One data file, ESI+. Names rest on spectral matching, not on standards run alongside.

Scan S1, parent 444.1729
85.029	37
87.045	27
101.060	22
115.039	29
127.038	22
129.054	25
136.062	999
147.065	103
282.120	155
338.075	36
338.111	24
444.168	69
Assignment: Likely formula C17H25N5O9 ([M+H]+, ion C17H26N5O9+). Likely class: Purine nucleosides. RT = 116 s.
Peaks: m/z 136.062 C5H6N5+; m/z 147.065 C6H11O4+; m/z 282.120 C11H16N5O4+; m/z 444.168 precursor
Structure candidates for C17H25N5O9 [M+H]+, most likely first: COC1C(OC2OC(CO)C(O)C(O)C2O)C(CO)OC1n1cnc2c(N)ncnc21 (in silico) 0.05; COC1C(CO)OC(n2cnc3c(N)ncnc32)C1OC1OC(CO)C(O)C(O)C1O (in silico) 0.05; none of these 0.90

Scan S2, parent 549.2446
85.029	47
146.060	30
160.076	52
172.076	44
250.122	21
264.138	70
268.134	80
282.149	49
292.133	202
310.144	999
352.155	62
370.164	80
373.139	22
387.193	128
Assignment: The ion is C27H37N2O10+. Another ion of the same compound would help confirm this. RT = 118 s.
Peaks: m/z 85.029 C4H5O2+; m/z 160.076 C10H10NO+; m/z 172.076 C11H10NO+; m/z 264.138 C18H18NO+; m/z 268.134 C17H18NO2+; m/z 282.149 C18H20NO2+; m/z 292.133 C19H18NO2+; m/z 310.144 C19H20NO3+; m/z 352.155 C21H22NO4+; m/z 370.164 C21H24NO5+; m/z 387.193 C21H27N2O5+

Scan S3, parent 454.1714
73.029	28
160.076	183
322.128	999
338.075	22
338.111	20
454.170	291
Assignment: Likely formula C21H27NO10 ([M+H]+, ion C21H28NO10+). Likely class: Quinolines and derivatives. RT = 117 s.
Peaks: m/z 160.076 C10H10NO+; m/z 322.128 C16H20NO6+; m/z 454.170 precursor
Structure candidates for C21H27NO10 [M+H]+, most likely first: OC1COC(OCC2OC(OCc3ccc4ccccc4n3)C(O)C(O)C2O)C(O)C1O (in silico) 0.14; OC1COC(OCC2OC(OCc3ccc4cccnc4c3)C(O)C(O)C2O)C(O)C1O (in silico) 0.04; none of these 0.82

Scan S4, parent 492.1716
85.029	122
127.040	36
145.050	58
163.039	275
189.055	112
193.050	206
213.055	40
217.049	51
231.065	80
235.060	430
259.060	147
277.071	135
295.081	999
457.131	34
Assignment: Likely formula C20H26O13 ([M+NH4]+, ion C20H30NO13+). RT = 148 s.
Peaks: m/z 85.029 C4H5O2+; m/z 145.050 C6H9O4+; m/z 163.039 C9H7O3+; m/z 189.055 C11H9O3+; m/z 193.050 C10H9O4+; m/z 213.055 C13H9O3+; m/z 217.049 C12H9O4+; m/z 231.065 C13H11O4+; m/z 235.060 C12H11O5+; m/z 259.060 C14H11O5+; m/z 295.081 C14H15O7+

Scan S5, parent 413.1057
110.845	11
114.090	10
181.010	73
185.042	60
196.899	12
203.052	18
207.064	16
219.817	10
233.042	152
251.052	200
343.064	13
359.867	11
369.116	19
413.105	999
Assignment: Level 3: C16H22O11 | [M+Na]+ | Secologanoside 7-methyl ester or isomer | C=CC1C(OC2OC(CO)C(O)C(O)C2O)OC=C(C(=O)O)C1CC(=O)O. (Prenol lipids). RT = 149 s.
Peaks: m/z 181.010 C6H6NaO5+; m/z 185.042 C6H10NaO5+; m/z 203.052 C6H12NaO6+; m/z 233.042 C10H10NaO5+; m/z 251.052 C10H12NaO6+; m/z 369.116 C15H22NaO9+; m/z 413.105 precursor

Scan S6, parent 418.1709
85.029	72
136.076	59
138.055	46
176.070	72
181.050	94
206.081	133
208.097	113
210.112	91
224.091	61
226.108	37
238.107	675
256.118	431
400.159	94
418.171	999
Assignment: The ion is C18H28NO10+. RT = 156 s.
Peaks: m/z 85.029 C4H5O2+; m/z 136.076 C8H10NO+; m/z 138.055 C7H8NO2+; m/z 176.070 C10H10NO2+; m/z 181.050 C9H9O4+; m/z 206.081 C11H12NO3+; m/z 208.097 C11H14NO3+; m/z 210.112 C11H16NO3+; m/z 224.091 C11H14NO4+; m/z 226.108 C11H16NO4+; m/z 238.107 C12H16NO4+; m/z 256.118 C12H18NO5+; m/z 400.159 C18H26NO9+; m/z 418.171 precursor

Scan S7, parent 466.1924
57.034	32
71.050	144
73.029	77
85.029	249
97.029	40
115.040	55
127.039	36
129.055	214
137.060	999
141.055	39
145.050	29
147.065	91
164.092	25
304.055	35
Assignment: Likely formula C19H28O12 ([M+NH4]+, ion C19H32NO12+). Likely class: Organooxygen compounds. RT = 148 s.
Peaks: m/z 71.050 C4H7O+; m/z 73.029 C3H5O2+; m/z 85.029 C4H5O2+; m/z 115.040 C5H7O3+; m/z 129.055 C6H9O3+; m/z 137.060 C8H9O2+; m/z 147.065 C6H11O4+
Structure candidates for C19H28O12 [M+NH4]+, most likely first: COc1cc(O)ccc1OC1OC(COC2OC(C)C(O)C(O)C2O)C(O)C(O)C1O 0.07; COc1cc(OC2OC(COC3OC(C)C(O)C(O)C3O)C(O)C(O)C2O)ccc1O 0.04; none of these 0.89

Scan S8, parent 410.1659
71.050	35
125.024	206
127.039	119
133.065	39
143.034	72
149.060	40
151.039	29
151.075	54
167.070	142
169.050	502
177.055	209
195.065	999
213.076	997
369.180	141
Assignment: Likely formula C16H24O11 ([M+NH4]+, ion C16H28NO11+). RT = 136 s.
Peaks: m/z 125.024 C6H5O3+; m/z 127.039 C6H7O3+; m/z 143.034 C6H7O4+; m/z 149.060 C9H9O2+; m/z 151.075 C9H11O2+; m/z 167.070 C9H11O3+; m/z 169.050 C8H9O4+; m/z 177.055 C10H9O3+; m/z 195.065 C10H11O4+; m/z 213.076 C10H13O5+
Structure candidates for C16H24O11 [M+NH4]+, most likely first: CC1OC(O)CC2C(C(=O)O)=COC(OC3OC(CO)C(O)C(O)C3O)C12 (in silico) 0.14; CC(O)C1C(OC2OC(CO)C(O)C(O)C2O)OC=C2C(=O)OC(O)CC21 (in silico) 0.03; none of these 0.83

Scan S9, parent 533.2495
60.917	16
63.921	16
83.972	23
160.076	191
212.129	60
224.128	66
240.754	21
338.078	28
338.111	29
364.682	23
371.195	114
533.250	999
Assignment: Likely formula C27H36N2O9 ([M+H]+, ion C27H37N2O9+). RT = 123 s.
Peaks: m/z 160.076 C10H10NO+; m/z 212.129 C11H18NO3+; m/z 224.128 C12H18NO3+; m/z 338.111 C15H18N2O7+•; m/z 371.195 C18H29NO7+•; m/z 533.250 precursor
Structure candidates for C27H36N2O9 [M+H]+, most likely first: CC=C1CN2CCc3c([nH]c4cccc(OC5OC(CO)C(O)C(O)C5O)c34)C2CC1C(CO)C(=O)OC (in silico) 0.15; none of these 0.85

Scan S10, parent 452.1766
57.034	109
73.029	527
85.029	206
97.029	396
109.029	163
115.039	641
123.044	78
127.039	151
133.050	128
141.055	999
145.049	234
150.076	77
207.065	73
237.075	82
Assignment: Likely formula C18H26O12 ([M+NH4]+, ion C18H30NO12+). Likely class: Organooxygen compounds. RT = 142 s.
Peaks: m/z 57.034 C3H5O+; m/z 73.029 C3H5O2+; m/z 85.029 C4H5O2+; m/z 97.029 C5H5O2+; m/z 109.029 C6H5O2+; m/z 115.039 C5H7O3+; m/z 123.044 C7H7O2+; m/z 127.039 C6H7O3+; m/z 133.050 C5H9O4+; m/z 141.055 C7H9O3+; m/z 145.049 C6H9O4+; m/z 150.076 C5H12NO4+; m/z 207.065 C11H11O4+; m/z 237.075 C12H13O5+
Structure candidates for C18H26O12 [M+NH4]+, most likely first: COc1cc(OC2OC(COC3OCC(O)C(O)C3O)C(O)C(O)C2O)ccc1O 0.30; Capparoside a, COc1cc(O)ccc1OC1OC(COC2OCC(O)C(O)C2O)C(O)C(O)C1O 0.11; none of these 0.59

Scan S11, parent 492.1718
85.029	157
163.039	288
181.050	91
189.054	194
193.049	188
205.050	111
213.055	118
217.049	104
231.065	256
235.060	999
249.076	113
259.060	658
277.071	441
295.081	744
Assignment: Likely formula C20H26O13 ([M+NH4]+, ion C20H30NO13+). RT = 118 s.
Peaks: m/z 85.029 C4H5O2+; m/z 163.039 C9H7O3+; m/z 181.050 C9H9O4+; m/z 189.054 C11H9O3+; m/z 193.049 C10H9O4+; m/z 205.050 C11H9O4+; m/z 213.055 C13H9O3+; m/z 217.049 C12H9O4+; m/z 231.065 C13H11O4+; m/z 235.060 C12H11O5+; m/z 249.076 C13H13O5+; m/z 259.060 C14H11O5+; m/z 295.081 C14H15O7+

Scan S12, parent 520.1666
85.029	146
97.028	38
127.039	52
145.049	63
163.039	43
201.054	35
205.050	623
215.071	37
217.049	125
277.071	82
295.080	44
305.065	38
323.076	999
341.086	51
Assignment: Likely formula C21H26O14 ([M+NH4]+, ion C21H30NO14+). RT = 179 s.
Peaks: m/z 85.029 C4H5O2+; m/z 127.039 C6H7O3+; m/z 145.049 C6H9O4+; m/z 163.039 C9H7O3+; m/z 205.050 C11H9O4+; m/z 217.049 C12H9O4+; m/z 277.071 C14H13O6+; m/z 323.076 C15H15O8+

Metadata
Source: Hedera canariensis
Instrument: Orbitrap Fusion
Study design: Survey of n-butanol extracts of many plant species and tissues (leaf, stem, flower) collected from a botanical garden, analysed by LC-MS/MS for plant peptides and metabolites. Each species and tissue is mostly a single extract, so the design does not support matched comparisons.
Setting: botanical garden, adult live plants
Material: leaf
Study: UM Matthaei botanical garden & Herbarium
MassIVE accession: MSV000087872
